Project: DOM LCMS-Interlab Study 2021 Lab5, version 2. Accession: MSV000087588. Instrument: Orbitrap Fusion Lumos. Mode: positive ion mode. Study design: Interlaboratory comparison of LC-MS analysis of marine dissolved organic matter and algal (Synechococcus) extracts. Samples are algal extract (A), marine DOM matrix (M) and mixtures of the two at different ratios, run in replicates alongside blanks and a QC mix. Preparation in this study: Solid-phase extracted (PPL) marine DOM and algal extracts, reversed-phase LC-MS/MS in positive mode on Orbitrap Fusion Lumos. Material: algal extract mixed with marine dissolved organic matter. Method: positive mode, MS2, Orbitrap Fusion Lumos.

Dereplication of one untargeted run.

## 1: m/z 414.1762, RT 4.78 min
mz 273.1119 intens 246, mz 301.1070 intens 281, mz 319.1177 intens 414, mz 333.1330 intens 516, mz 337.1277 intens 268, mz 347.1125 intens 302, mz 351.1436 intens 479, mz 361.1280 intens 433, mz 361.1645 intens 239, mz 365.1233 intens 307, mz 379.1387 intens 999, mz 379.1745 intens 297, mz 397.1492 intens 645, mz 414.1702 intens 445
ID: Ion formula C19H28NO9+; adduct and structure open. Confidence 1.00.
Peaks: 414.1702 = C19H28NO9+ (precursor); 397.1492 = C19H25O9+ (loss of NH3); 379.1387 = C19H23O8+ (loss of H2O + NH3); 365.1233 = C18H21O8+ (loss of CH7NO); 361.1280 = C19H21O7+ (loss of 2 H2O + NH3); 351.1436 = C18H23O7+ (loss of CH5NO2); 347.1125 = C18H19O7+ (loss of CH9NO2); 337.1277 = C17H21O7+ (loss of C2H7NO2); 333.1330 = C18H21O6+ (loss of CH7NO3); 319.1177 = C17H19O6+ (loss of C2H9NO3); 301.1070 = C17H17O5+ (loss of C2H11NO4); 273.1119 = C16H17O4+ (loss of C3H11NO5)

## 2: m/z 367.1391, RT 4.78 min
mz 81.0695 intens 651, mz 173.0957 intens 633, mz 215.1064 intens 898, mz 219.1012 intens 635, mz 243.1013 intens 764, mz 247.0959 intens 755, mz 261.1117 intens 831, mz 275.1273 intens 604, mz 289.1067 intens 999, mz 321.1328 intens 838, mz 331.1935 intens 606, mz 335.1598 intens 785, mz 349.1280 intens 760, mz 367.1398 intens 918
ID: Ion formula C18H23O8+; adduct and structure open. Possibly formed in the source. Confidence 0.99.
Peaks: 367.1398 = C18H23O8+ (precursor); 349.1280 = C18H21O7+ (loss of H2O); 321.1328 = C17H21O6+ (loss of CH2O2); 289.1067 = C16H17O5+ (loss of C2H6O3); 275.1273 = C16H19O4+ (loss of C2H4O4); 261.1117 = C15H17O4+ (loss of C3H6O4); 247.0959 = C14H15O4+ (loss of C4H8O4); 243.1013 = C15H15O3+ (loss of C3H8O5); 219.1012 = C13H15O3+ (loss of C5H8O5); 215.1064 = C14H15O2+ (loss of C4H8O6); 173.0957 = C12H13O+ (loss of C6H10O7); 81.0695 = C6H9+

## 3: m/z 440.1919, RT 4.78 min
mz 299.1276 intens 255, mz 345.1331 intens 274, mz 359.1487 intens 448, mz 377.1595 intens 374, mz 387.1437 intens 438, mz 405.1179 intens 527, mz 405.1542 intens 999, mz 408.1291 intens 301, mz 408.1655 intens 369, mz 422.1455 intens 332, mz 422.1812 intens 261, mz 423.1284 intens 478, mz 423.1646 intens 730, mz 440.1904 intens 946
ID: Ion formula C21H30NO9+; adduct and structure open. Confidence 0.97.
Peaks: 440.1904 = C21H30NO9+ (precursor); 423.1646 = C21H27O9+ (loss of NH3); 422.1812 = C21H28NO8+ (loss of H2O); 408.1655 = C20H26NO8+ (loss of CH4O); 405.1542 = C21H25O8+ (loss of H2O + NH3); 387.1437 = C21H23O7+ (loss of 2 H2O + NH3); 377.1595 = C20H25O7+ (loss of CH5NO2); 359.1487 = C20H23O6+ (loss of CH7NO3); 345.1331 = C19H21O6+ (loss of C2H9NO3); 299.1276 = C18H19O4+ (loss of C3H11NO5)
